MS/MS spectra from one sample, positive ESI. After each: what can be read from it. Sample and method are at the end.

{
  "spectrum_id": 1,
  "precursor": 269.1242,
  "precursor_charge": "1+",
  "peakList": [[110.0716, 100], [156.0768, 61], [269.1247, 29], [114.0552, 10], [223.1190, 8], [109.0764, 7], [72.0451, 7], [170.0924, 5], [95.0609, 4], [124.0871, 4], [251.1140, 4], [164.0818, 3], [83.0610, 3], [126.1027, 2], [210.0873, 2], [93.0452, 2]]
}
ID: N-Acetyl-L-carnosine, C11H16N4O4, [M+H]+, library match (level 2). SMILES CC(=O)NCCC(=O)NC(Cc1cnc[nH]1)C(=O)O. (Organic acids and derivatives / Peptidomimetics). Elutes at 76 s.
Peak assignments: 269.1247: C11H17N4O4+ (precursor); 251.1140: C11H15N4O3+ (loss of H2O); 223.1190: C10H15N4O2+ (loss of CH2O2); 210.0873: C9H12N3O3+ (piece *CCC(=O)NC(Cc1cnc[nH]1)C(=O)O); 164.0818: C8H10N3O+; 156.0768: C6H10N3O2+ (piece *NC(Cc1cnc[nH]1)C(=O)O); 114.0552: C5H8NO2+ (piece *C(=O)CCNC(C)=O); 110.0716: C5H8N3+ histidine immonium; 95.0609: C5H7N2+; 93.0452: C5H5N2+; 83.0610: C4H7N2+ (piece *Cc1cnc[nH]1); 72.0451: C3H6NO+

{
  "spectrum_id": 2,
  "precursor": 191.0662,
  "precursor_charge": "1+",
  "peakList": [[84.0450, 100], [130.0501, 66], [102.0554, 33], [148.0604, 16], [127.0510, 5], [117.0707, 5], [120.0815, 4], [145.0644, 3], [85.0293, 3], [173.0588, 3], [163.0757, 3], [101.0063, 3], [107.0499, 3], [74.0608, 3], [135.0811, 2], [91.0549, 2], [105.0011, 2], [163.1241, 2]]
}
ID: Likely formula C6H10N2O5 ([M+H]+, ion C6H11N2O5+). Likely class: Carboxylic acids and derivatives. Elutes at 111 s.
Structure candidates for C6H10N2O5 [M+H]+, most likely first: N-carbamyl-glutamine, NC(=O)NC(CCC(=O)O)C(=O)O (0.42); 2-amino-5-carbamoyloxy-5-oxopentanoic acid, NC(=O)OC(=O)CCC(N)C(=O)O (0.04); none of these (0.54)
Peak assignments: 148.0604: C5H10NO4+ (loss of HNCO); 130.0501: C5H8NO3+ (loss of CH3NO2); 127.0510: C5H7N2O2+ (loss of CH2O2 + H2O); 102.0554: C4H8NO2+ (loss of C2H3NO3); 84.0450: C4H6NO+

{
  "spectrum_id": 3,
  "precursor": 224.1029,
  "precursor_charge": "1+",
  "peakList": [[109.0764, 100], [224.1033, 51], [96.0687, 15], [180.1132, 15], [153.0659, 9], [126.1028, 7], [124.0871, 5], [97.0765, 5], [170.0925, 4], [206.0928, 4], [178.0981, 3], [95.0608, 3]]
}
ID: Ion formula C10H14N3O3+; adduct and structure open. Likely class: Carboxylic acids and derivatives. Elutes at 98 s.
Peak assignments: 224.1033: C10H14N3O3+ (precursor); 180.1132: C9H14N3O+ (loss of CO2); 170.0925: C7H12N3O2+ (loss of C3H2O); 153.0659: C7H9N2O2+ (loss of C3H5NO); 126.1028: C6H12N3+ (loss of C4H2O3); 124.0871: C6H10N3+; 109.0764: C6H9N2+; 97.0765: C5H9N2+

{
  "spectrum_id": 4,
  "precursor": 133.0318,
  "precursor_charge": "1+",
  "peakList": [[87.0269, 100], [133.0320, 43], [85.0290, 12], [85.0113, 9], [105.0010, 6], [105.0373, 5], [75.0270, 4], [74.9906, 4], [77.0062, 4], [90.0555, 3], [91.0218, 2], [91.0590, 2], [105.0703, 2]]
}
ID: Likely formula C5H8O2S ([M+H]+, ion C5H9O2S+). Elutes at 91 s.
Structure candidates for C5H8O2S [M+H]+, most likely first: 3-methylsulfanyloxolan-2-one, CSC1CCOC1=O (0.49); C=CCOC(=O)SC (in silico) (0.04); none of these (0.47)
Peak assignments: 133.0320: C5H9O2S+ (precursor); 105.0373: C4H9OS+ (loss of CO); 105.0010: C3H5O2S+ (loss of C2H4); 87.0269: C4H7S+ (loss of CH2O2); 85.0290: C4H5O2+ (loss of CH4S); 85.0113: C4H5S+ (loss of CH4O2)

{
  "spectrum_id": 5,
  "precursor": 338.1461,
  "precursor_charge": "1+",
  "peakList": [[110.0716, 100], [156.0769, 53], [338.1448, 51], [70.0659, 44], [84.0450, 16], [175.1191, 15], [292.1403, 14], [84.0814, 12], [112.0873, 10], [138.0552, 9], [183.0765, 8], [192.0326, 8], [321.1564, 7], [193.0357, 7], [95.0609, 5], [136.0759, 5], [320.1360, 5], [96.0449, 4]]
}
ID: Likely formula C14H19N5O5 ([M+H]+, ion C14H20N5O5+). Elutes at 104 s.
Peak assignments: 338.1448: C14H20N5O5+ (precursor); 320.1360: C14H18N5O4+ (loss of H2O); 292.1403: C13H18N5O3+ (loss of CH2O2); 193.0357: C7H5N4O3+; 183.0765: C8H11N2O3+; 175.1191: C6H15N4O2+; 156.0769: C6H10N3O2+; 138.0552: C7H8NO2+; 136.0759: C8H10NO+; 112.0873: C5H10N3+; 110.0716: C5H8N3+; 96.0449: C5H6NO+; 95.0609: C5H7N2+; 84.0814: C5H10N+; 84.0450: C4H6NO+; 70.0659: C4H8N+

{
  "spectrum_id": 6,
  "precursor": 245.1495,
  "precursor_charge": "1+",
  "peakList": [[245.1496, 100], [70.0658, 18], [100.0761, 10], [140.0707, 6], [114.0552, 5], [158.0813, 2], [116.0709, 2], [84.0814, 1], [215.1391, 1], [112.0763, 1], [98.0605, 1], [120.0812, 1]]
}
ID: Likely formula C11H21N2O4 ([M]+, ion C11H21N2O4+). Likely class: Carboxylic acids and derivatives. Elutes at 103 s.
Structure candidates for C11H21N2O4 [M]+, most likely first: C[N+](C)(C)C(CO)C(=O)N1CCCC1C(=O)O (in silico) (0.18); none of these (0.82)
Peak assignments: 245.1496: C11H21N2O4+ (precursor); 158.0813: C7H12NO3+ (loss of C4H9NO); 140.0707: C7H10NO2+; 116.0709: C5H10NO2+; 114.0552: C5H8NO2+; 100.0761: C5H10NO+; 84.0814: C5H10N+; 70.0658: C4H8N+

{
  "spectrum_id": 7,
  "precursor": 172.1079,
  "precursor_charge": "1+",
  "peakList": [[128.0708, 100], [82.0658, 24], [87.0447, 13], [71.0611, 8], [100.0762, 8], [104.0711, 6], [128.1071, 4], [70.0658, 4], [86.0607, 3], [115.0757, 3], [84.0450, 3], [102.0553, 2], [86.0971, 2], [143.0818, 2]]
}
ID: Ion formula C7H14N3O2+; adduct and structure open. Elutes at 110 s.
Peak assignments: 128.0708: C6H10NO2+ (loss of CH4N2); 104.0711: C4H10NO2+ (loss of C3H4N2); 100.0762: C5H10NO+ (loss of C2H4N2O); 87.0447: C4H7O2+ (loss of C3H7N3); 82.0658: C5H8N+ (loss of C2H6N2O2); 71.0611: C3H7N2+

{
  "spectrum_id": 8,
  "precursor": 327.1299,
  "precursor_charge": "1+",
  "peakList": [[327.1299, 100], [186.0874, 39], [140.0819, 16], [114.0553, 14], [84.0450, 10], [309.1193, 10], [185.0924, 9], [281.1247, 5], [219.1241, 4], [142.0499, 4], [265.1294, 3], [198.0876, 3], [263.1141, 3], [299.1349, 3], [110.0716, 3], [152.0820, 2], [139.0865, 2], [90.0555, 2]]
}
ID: Ion formula C13H19N4O6+; adduct and structure open. Elutes at 89 s.
Peak assignments: 327.1299: C13H19N4O6+ (precursor); 309.1193: C13H17N4O5+ (loss of H2O); 299.1349: C12H19N4O5+ (loss of CO); 281.1247: C12H17N4O4+ (loss of CH2O2); 265.1294: C12H17N4O3+ (loss of CH2O3); 263.1141: C12H15N4O3+ (loss of CH2O2 + H2O); 198.0876: C8H12N3O3+; 186.0874: C7H12N3O3+; 185.0924: C8H13N2O3+; 152.0820: C7H10N3O+; 142.0499: C6H8NO3+; 140.0819: C6H10N3O+; 139.0865: C7H11N2O+; 114.0553: C5H8NO2+; 110.0716: C5H8N3+; 90.0555: C3H8NO2+; 84.0450: C4H6NO+

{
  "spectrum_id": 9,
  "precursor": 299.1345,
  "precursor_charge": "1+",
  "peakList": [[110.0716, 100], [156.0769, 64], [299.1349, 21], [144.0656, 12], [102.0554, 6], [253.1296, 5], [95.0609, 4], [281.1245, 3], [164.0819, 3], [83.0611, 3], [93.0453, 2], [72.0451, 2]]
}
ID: Likely formula C12H18N4O5 ([M+H]+, ion C12H19N4O5+). Likely class: Peptidomimetics. Elutes at 78 s.
Structure candidates for C12H18N4O5 [M+H]+, most likely first: CC(O)C(=O)NCCC(=O)NC(Cc1cnc[nH]1)C(=O)O (in silico) (0.18); none of these (0.82)
Peak assignments: 299.1349: C12H19N4O5+ (precursor); 253.1296: C11H17N4O3+ (loss of CH2O2); 156.0769: C6H10N3O2+; 144.0656: C6H10NO3+; 110.0716: C5H8N3+; 102.0554: C4H8NO2+

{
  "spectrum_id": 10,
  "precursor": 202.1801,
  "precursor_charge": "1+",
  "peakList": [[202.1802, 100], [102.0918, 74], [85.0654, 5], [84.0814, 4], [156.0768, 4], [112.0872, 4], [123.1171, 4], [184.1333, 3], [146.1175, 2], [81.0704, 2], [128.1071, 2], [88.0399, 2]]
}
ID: [M+H]+, C11H23NO2, CC1(C)CC(O)CC(C)(C)N1CCO, 4-Hydroxy-1-(2-hydroxyethyl)-2,2,6,6-tetramethylpiperidine [level 2] No standard was run, so an isomer is possible. Elutes at 101 s.
Peak assignments: 202.1802: C11H24NO2+ (precursor); 146.1175: C7H16NO2+ (loss of C4H8); 128.1071: C7H14NO+ (loss of C4H10O); 123.1171: C9H15+ (loss of C2H9NO2); 102.0918: C5H12NO+; 85.0654: C5H9O+; 84.0814: C5H10N+ tetrahydropyridinium (piperidine type); 81.0704: C6H9+

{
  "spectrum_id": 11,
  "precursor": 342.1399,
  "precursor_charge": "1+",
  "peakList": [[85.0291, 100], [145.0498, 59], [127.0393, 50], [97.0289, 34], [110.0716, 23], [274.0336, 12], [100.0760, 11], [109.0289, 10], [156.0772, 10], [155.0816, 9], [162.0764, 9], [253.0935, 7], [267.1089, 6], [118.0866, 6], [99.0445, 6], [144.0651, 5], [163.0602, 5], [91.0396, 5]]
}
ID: Likely formula C12H20O10 ([M+NH4]+, ion C12H24NO10+). Likely class: Organooxygen compounds. Elutes at 81 s.
Structure candidates for C12H20O10 [M+NH4]+, most likely first: OCC1OC(OC2(CO)OC3COC2C3O)C(O)C(O)C1O (0.19); OCC1OC(OC2C3COC(O3)C(O)C2O)C(O)C(O)C1O (0.05); Difructose anhydride III, OCC1OC2(COC3(CO)OC(CO)C(O)C3O2)C(O)C1O (0.04); none of these (0.72)
Peak assignments: 267.1089: C10H19O8+ (loss of C2H5NO2); 163.0602: C6H11O5+; 162.0764: C6H12NO4+; 145.0498: C6H9O4+; 127.0393: C6H7O3+; 109.0289: C6H5O2+; 99.0445: C5H7O2+; 97.0289: C5H5O2+; 91.0396: C3H7O3+; 85.0291: C4H5O2+

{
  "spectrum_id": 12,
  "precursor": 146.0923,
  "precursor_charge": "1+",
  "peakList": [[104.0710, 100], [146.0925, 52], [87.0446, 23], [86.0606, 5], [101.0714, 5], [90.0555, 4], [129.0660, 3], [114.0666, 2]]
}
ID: Likely formula C5H11N3O2 ([M+H]+, ion C5H12N3O2+). Likely class: Carboxylic acids and derivatives. Elutes at 78 s.
Structure candidates for C5H11N3O2 [M+H]+, most likely first: Creatine methyl ester, COC(=O)CN(C)C(=N)N (0.12); none of these (0.88)
Peak assignments: 146.0925: C5H12N3O2+ (precursor); 104.0710: C4H10NO2+ (loss of CH2N2); 101.0714: C4H9N2O+ (loss of CH3NO); 87.0446: C4H7O2+ (loss of CH5N3); 86.0606: C4H8NO+ (loss of CH4N2O)

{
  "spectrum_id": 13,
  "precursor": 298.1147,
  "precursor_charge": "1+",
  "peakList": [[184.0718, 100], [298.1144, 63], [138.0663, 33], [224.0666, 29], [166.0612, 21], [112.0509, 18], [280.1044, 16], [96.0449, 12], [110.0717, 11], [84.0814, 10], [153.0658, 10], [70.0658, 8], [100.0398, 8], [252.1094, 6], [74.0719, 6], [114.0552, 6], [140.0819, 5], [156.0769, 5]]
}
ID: Precursor ion composition C11H16N5O5+; no structure assigned. Elutes at 105 s.
Peak assignments: 298.1144: C11H16N5O5+ (precursor); 280.1044: C11H14N5O4+ (loss of H2O); 252.1094: C10H14N5O3+ (loss of CH2O2); 224.0666: C9H10N3O4+ (loss of C2H6N2O); 184.0718: C7H10N3O3+; 166.0612: C7H8N3O2+; 156.0769: C6H10N3O2+; 153.0658: C7H9N2O2+; 140.0819: C6H10N3O+; 138.0663: C6H8N3O+; 112.0509: C4H6N3O+; 110.0717: C5H8N3+; 100.0398: C4H6NO2+; 96.0449: C5H6NO+; 84.0814: C5H10N+; 70.0658: C4H8N+

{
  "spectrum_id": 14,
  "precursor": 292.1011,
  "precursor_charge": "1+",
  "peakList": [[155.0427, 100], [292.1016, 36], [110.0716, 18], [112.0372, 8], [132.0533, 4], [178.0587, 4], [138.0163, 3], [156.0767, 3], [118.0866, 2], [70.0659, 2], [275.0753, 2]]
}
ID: Likely formula C10H15N5O4 ([M+Na]+, ion C10H15N5NaO4+). Likely class: Carboxylic acids and derivatives. Elutes at 75 s.
Structure candidates for C10H15N5O4 [M+Na]+, most likely first: CC(NC(N)=O)C(=O)NC(Cc1cnc[nH]1)C(=O)O (0.23); NC(=O)NCCC(=O)NC(Cc1c[nH]cn1)C(=O)O (in silico) (0.16); none of these (0.61)
Peak assignments: 292.1016: C10H15N5NaO4+ (precursor); 178.0587: C6H9N3NaO2+; 155.0427: C4H8N2NaO3+; 132.0533: C5H7N3Na+; 112.0372: C3H7NNaO2+; 110.0716: C5H8N3+

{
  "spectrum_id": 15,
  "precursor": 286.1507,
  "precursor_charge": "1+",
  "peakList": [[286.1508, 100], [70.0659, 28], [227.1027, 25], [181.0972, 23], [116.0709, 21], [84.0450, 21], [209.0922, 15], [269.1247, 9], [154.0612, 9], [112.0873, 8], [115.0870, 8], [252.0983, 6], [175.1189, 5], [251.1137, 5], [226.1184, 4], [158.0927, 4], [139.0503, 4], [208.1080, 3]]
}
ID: Likely formula C11H19N5O4 ([M+H]+, ion C11H20N5O4+). Likely class: Carboxylic acids and derivatives. Elutes at 99 s.
Structure candidates for C11H19N5O4 [M+H]+, most likely first: NC(N)=NCCCC(NC(=O)C1CCC(=O)N1)C(=O)O (0.17); none of these (0.83)
Peak assignments: 286.1508: C11H20N5O4+ (precursor); 269.1247: C11H17N4O4+ (loss of NH3); 251.1137: C11H15N4O3+ (loss of H2O + NH3); 227.1027: C10H15N2O4+ (loss of CH5N3); 226.1184: C10H16N3O3+ (loss of CH4N2O); 209.0922: C10H13N2O3+ (loss of CH7N3O); 208.1080: C10H14N3O2+ (loss of CH6N2O2); 181.0972: C9H13N2O2+; 175.1189: C6H15N4O2+; 158.0927: C6H12N3O2+; 154.0612: C6H8N3O2+; 139.0503: C6H7N2O2+; 116.0709: C5H10NO2+; 115.0870: C5H11N2O+; 112.0873: C5H10N3+; 84.0450: C4H6NO+; 70.0659: C4H8N+

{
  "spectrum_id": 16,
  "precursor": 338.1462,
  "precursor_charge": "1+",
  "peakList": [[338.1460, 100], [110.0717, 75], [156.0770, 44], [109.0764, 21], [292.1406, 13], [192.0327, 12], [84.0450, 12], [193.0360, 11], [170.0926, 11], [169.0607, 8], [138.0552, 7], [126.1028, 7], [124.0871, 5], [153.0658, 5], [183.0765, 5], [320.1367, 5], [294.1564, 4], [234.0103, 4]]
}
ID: Likely formula C14H19N5O5 ([M+H]+, ion C14H20N5O5+). Elutes at 79 s.
Peak assignments: 338.1460: C14H20N5O5+ (precursor); 320.1367: C14H18N5O4+ (loss of H2O); 294.1564: C13H20N5O3+ (loss of CO2); 292.1406: C13H18N5O3+ (loss of CH2O2); 193.0360: C7H5N4O3+; 183.0765: C8H11N2O3+; 170.0926: C7H12N3O2+; 169.0607: C7H9N2O3+; 156.0770: C6H10N3O2+; 153.0658: C7H9N2O2+; 138.0552: C7H8NO2+; 126.1028: C6H12N3+; 124.0871: C6H10N3+; 110.0717: C5H8N3+; 109.0764: C6H9N2+; 84.0450: C4H6NO+

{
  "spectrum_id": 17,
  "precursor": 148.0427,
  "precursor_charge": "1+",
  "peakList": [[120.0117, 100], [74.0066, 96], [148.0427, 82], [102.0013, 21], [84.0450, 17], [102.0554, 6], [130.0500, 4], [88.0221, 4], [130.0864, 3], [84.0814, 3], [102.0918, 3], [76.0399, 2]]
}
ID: Ion formula C5H10NO2S+; adduct and structure open. Likely class: Carboxylic acids and derivatives. Elutes at 98 s.
Peak assignments: 148.0427: C5H10NO2S+ (precursor); 120.0117: C3H6NO2S+ (loss of C2H4); 102.0554: C4H8NO2+ (loss of CH2S); 102.0013: C3H4NOS+ (loss of C2H6O); 84.0450: C4H6NO+ (loss of CH4OS); 74.0066: C2H4NS+ (loss of C3H6O2)

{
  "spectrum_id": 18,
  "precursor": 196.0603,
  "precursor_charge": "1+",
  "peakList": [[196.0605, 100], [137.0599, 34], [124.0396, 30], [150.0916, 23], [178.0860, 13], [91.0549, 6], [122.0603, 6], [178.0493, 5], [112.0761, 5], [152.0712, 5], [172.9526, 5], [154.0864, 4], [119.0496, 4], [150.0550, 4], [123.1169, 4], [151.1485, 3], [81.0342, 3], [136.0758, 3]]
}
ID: Ion formula C9H10NO4+; adduct and structure open. Elutes at 90 s.
Peak assignments: 196.0605: C9H10NO4+ (precursor); 178.0493: C9H8NO3+ (loss of H2O); 152.0712: C8H10NO2+ (loss of CO2); 150.0550: C8H8NO2+ (loss of CH2O2); 137.0599: C8H9O2+ (loss of CHNO2); 124.0396: C6H6NO2+ (loss of C3H4O2); 122.0603: C7H8NO+ (loss of C2H2O3); 119.0496: C8H7O+ (loss of CH3NO3); 112.0761: C6H10NO+ (loss of C3O3); 91.0549: C7H7+; 81.0342: C5H5O+

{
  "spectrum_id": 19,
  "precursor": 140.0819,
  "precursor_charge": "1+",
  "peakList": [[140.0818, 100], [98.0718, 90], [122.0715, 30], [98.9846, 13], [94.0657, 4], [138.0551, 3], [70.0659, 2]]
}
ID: Ion formula C6H10N3O+; adduct and structure open. Likely class: Organonitrogen compounds. Elutes at 101 s.
Peak assignments: 140.0818: C6H10N3O+ (precursor); 122.0715: C6H8N3+ (loss of H2O); 98.0718: C4H8N3+ (loss of C2H2O)

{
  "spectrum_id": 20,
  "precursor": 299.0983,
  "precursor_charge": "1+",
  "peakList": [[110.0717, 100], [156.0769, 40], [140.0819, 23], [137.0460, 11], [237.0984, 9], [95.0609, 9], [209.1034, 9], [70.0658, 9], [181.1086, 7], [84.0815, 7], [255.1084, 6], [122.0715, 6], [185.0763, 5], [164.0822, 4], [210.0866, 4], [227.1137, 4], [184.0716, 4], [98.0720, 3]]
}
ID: Likely formula C11H14N4O6 ([M+H]+, ion C11H15N4O6+). Likely class: Peptidomimetics. Elutes at 103 s.
Structure candidates for C11H14N4O6 [M+H]+, most likely first: O=C(CCNC(=O)C(=O)O)NC(Cc1cnc[nH]1)C(=O)O (in silico) (0.21); none of these (0.79)
Peak assignments: 255.1084: C10H15N4O4+ (loss of CO2); 237.0984: C10H13N4O3+ (loss of CH2O3); 227.1137: C9H15N4O3+ (loss of C2O3); 209.1034: C9H13N4O2+ (loss of C2H2O4); 181.1086: C8H13N4O+; 164.0822: C8H10N3O+; 156.0769: C6H10N3O2+; 140.0819: C6H10N3O+; 137.0460: C5H5N4O+; 122.0715: C6H8N3+; 110.0717: C5H8N3+; 95.0609: C5H7N2+; 84.0815: C5H10N+; 70.0658: C4H8N+

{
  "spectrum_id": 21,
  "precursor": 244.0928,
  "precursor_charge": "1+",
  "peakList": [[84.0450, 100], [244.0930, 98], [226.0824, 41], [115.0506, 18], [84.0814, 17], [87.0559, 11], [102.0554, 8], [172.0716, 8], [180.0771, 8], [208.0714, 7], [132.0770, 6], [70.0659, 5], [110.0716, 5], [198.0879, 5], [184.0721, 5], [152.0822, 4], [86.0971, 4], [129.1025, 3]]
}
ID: Likely formula C9H13N3O5 ([M+H]+, ion C9H14N3O5+). Likely class: Carboxylic acids and derivatives. Elutes at 101 s.
Peak assignments: 244.0930: C9H14N3O5+ (precursor); 226.0824: C9H12N3O4+ (loss of H2O); 208.0714: C9H10N3O3+ (loss of 2 H2O); 198.0879: C8H12N3O3+ (loss of CH2O2); 184.0721: C7H10N3O3+ (loss of C2H4O2); 180.0771: C8H10N3O2+ (loss of CH2O2 + H2O); 172.0716: C6H10N3O3+ (loss of C3H4O2); 152.0822: C7H10N3O+ (loss of C2H4O4); 132.0770: C4H10N3O2+; 115.0506: C4H7N2O2+; 110.0716: C5H8N3+; 102.0554: C4H8NO2+; 87.0559: C3H7N2O+; 86.0971: C5H12N+; 84.0814: C5H10N+; 84.0450: C4H6NO+; 70.0659: C4H8N+

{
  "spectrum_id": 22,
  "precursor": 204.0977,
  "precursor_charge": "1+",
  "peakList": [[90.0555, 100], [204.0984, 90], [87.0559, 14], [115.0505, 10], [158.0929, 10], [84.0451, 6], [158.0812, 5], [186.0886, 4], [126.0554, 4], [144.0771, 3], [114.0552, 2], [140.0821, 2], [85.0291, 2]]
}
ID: Likely formula C7H13N3O4 ([M+H]+, ion C7H14N3O4+). Likely class: Carboxylic acids and derivatives. Elutes at 86 s.
Peak assignments: 204.0984: C7H14N3O4+ (precursor); 186.0886: C7H12N3O3+ (loss of H2O); 158.0929: C6H12N3O2+ (loss of CH2O2); 115.0505: C4H7N2O2+ (loss of C3H7NO2); 90.0555: C3H8NO2+; 87.0559: C3H7N2O+; 84.0451: C4H6NO+

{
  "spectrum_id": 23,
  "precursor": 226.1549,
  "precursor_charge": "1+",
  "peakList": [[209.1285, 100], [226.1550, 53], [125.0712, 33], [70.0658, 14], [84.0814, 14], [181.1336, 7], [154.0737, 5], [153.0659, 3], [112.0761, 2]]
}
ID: Likely formula C11H19N3O2 ([M+H]+, ion C11H20N3O2+). Likely class: Carboxylic acids and derivatives. Elutes at 112 s.
Structure candidates for C11H19N3O2 [M+H]+, most likely first: NCCCCC1NC(=O)C2CCCN2C1=O (0.30); none of these (0.70)
Peak assignments: 226.1550: C11H20N3O2+ (precursor); 209.1285: C11H17N2O2+ (loss of NH3); 181.1336: C10H17N2O+ (loss of CH3NO); 125.0712: C6H9N2O+; 84.0814: C5H10N+; 70.0658: C4H8N+

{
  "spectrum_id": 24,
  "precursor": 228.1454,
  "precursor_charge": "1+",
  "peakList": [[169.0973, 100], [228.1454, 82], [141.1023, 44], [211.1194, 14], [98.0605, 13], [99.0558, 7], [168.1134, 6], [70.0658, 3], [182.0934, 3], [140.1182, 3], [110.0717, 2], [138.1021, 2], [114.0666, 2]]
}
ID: Likely formula C9H17N5O2 ([M+H]+, ion C9H18N5O2+). Likely class: Carboxylic acids and derivatives. Elutes at 95 s.
Structure candidates for C9H17N5O2 [M+H]+, most likely first: CC1NC(=O)C(CCCNC(=N)N)NC1=O (in silico) (0.15); none of these (0.85)
Peak assignments: 228.1454: C9H18N5O2+ (precursor); 211.1194: C9H15N4O2+ (loss of NH3); 169.0973: C8H13N2O2+ (loss of CH5N3); 168.1134: C8H14N3O+ (loss of CH4N2O); 141.1023: C7H13N2O+ (loss of C2H5N3O); 99.0558: C4H7N2O+; 98.0605: C5H8NO+

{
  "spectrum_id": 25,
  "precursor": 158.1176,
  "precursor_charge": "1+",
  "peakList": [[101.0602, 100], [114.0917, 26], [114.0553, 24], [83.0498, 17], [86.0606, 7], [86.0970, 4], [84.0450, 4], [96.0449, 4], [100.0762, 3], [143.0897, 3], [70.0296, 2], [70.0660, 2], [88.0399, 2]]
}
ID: Ion formula C8H16NO2+; adduct and structure open. Elutes at 97 s.
Peak assignments: 114.0917: C6H12NO+ (loss of C2H4O); 114.0553: C5H8NO2+ (loss of C3H8); 101.0602: C5H9O2+ (loss of C3H7N); 86.0970: C5H12N+ (loss of C3H4O2); 86.0606: C4H8NO+ (loss of C4H8O); 84.0450: C4H6NO+ (loss of C4H10O); 83.0498: C5H7O+ (loss of C3H9NO)

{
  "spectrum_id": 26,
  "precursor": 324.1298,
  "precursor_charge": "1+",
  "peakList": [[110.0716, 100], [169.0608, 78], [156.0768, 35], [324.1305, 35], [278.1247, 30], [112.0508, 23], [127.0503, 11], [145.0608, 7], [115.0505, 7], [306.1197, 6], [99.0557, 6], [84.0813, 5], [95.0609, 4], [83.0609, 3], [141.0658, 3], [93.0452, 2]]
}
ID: Likely formula C13H17N5O5 ([M+H]+, ion C13H18N5O5+). Likely class: Carboxylic acids and derivatives. Elutes at 104 s.
Peak assignments: 324.1305: C13H18N5O5+ (precursor); 306.1197: C13H16N5O4+ (loss of H2O); 278.1247: C12H16N5O3+ (loss of CH2O2); 169.0608: C7H9N2O3+; 156.0768: C6H10N3O2+; 145.0608: C5H9N2O3+; 127.0503: C5H7N2O2+; 115.0505: C4H7N2O2+; 112.0508: C4H6N3O+; 110.0716: C5H8N3+; 99.0557: C4H7N2O+; 95.0609: C5H7N2+; 84.0813: C5H10N+

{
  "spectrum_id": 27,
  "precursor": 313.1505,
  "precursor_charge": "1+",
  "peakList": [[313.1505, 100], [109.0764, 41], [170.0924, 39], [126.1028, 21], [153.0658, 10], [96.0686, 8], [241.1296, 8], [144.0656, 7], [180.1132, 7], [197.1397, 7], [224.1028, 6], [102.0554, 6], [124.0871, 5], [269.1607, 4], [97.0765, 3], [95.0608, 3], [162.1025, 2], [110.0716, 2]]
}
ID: Likely formula C13H20N4O5 ([M+H]+, ion C13H21N4O5+). Likely class: Peptidomimetics. Elutes at 98 s.
Structure candidates for C13H20N4O5 [M+H]+, most likely first: CC(O)C(=O)NCCC(=O)NC(Cc1cncn1C)C(=O)O (in silico) (0.15); CC(NCCC(=O)NC(Cc1cncn1C)C(=O)O)C(=O)O (0.04); none of these (0.81)
Peak assignments: 313.1505: C13H21N4O5+ (precursor); 269.1607: C12H21N4O3+ (loss of CO2); 241.1296: C10H17N4O3+ (loss of C3H4O2); 224.1028: C10H14N3O3+ (loss of C3H7NO2); 197.1397: C9H17N4O+; 180.1132: C9H14N3O+; 170.0924: C7H12N3O2+; 162.1025: C9H12N3+; 153.0658: C7H9N2O2+; 144.0656: C6H10NO3+; 126.1028: C6H12N3+; 124.0871: C6H10N3+; 110.0716: C5H8N3+; 109.0764: C6H9N2+; 102.0554: C4H8NO2+; 97.0765: C5H9N2+; 95.0608: C5H7N2+

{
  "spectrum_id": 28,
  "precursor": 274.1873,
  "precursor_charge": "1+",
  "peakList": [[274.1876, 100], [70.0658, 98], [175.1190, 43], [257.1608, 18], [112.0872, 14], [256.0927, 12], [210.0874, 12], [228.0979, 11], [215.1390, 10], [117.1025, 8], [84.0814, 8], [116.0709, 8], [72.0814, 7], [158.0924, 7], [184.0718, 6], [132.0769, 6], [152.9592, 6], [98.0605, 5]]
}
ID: Likely formula C11H23N5O3 ([M+H]+, ion C11H24N5O3+). Likely class: Carboxylic acids and derivatives. Elutes at 77 s.
Structure candidates for C11H23N5O3 [M+H]+, most likely first: Arg-Val, CC(C)C(NC(=O)C(N)CCCNC(=N)N)C(=O)O (0.20); none of these (0.80)
Peak assignments: 274.1876: C11H24N5O3+ (precursor); 257.1608: C11H21N4O3+ (loss of NH3); 215.1390: C10H19N2O3+ (loss of CH5N3); 175.1190: C6H15N4O2+ (loss of C5H9NO); 158.0924: C6H12N3O2+; 132.0769: C4H10N3O2+; 117.1025: C5H13N2O+; 116.0709: C5H10NO2+; 112.0872: C5H10N3+; 98.0605: C5H8NO+; 84.0814: C5H10N+; 72.0814: C4H10N+; 70.0658: C4H8N+

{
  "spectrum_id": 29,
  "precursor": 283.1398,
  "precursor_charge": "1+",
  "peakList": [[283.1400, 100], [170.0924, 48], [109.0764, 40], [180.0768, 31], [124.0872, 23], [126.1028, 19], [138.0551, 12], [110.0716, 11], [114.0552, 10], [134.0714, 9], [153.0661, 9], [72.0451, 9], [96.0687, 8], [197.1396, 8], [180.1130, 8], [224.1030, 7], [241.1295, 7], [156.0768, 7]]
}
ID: Likely formula C12H18N4O4 ([M+H]+, ion C12H19N4O4+). Likely class: Peptidomimetics. Elutes at 80 s.
Structure candidates for C12H18N4O4 [M+H]+, most likely first: CC(=O)NCCC(=O)NC(Cc1cncn1C)C(=O)O (in silico) (0.22); none of these (0.78)
Peak assignments: 283.1400: C12H19N4O4+ (precursor); 241.1295: C10H17N4O3+ (loss of C2H2O); 224.1030: C10H14N3O3+ (loss of C2H5NO); 197.1396: C9H17N4O+ (loss of C3H2O3); 180.1130: C9H14N3O+; 180.0768: C8H10N3O2+; 170.0924: C7H12N3O2+; 156.0768: C6H10N3O2+; 153.0661: C7H9N2O2+; 138.0551: C7H8NO2+; 134.0714: C7H8N3+; 126.1028: C6H12N3+; 124.0872: C6H10N3+; 114.0552: C5H8NO2+; 110.0716: C5H8N3+; 109.0764: C6H9N2+; 72.0451: C3H6NO+

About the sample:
Acquired on: Q Exactive
Study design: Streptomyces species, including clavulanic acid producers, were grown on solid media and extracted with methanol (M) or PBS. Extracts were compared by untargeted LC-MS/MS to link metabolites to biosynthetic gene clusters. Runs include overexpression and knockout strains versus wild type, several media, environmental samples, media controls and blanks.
Sample metadata: run type: medium control; extract: PBS; medium: SY
Project: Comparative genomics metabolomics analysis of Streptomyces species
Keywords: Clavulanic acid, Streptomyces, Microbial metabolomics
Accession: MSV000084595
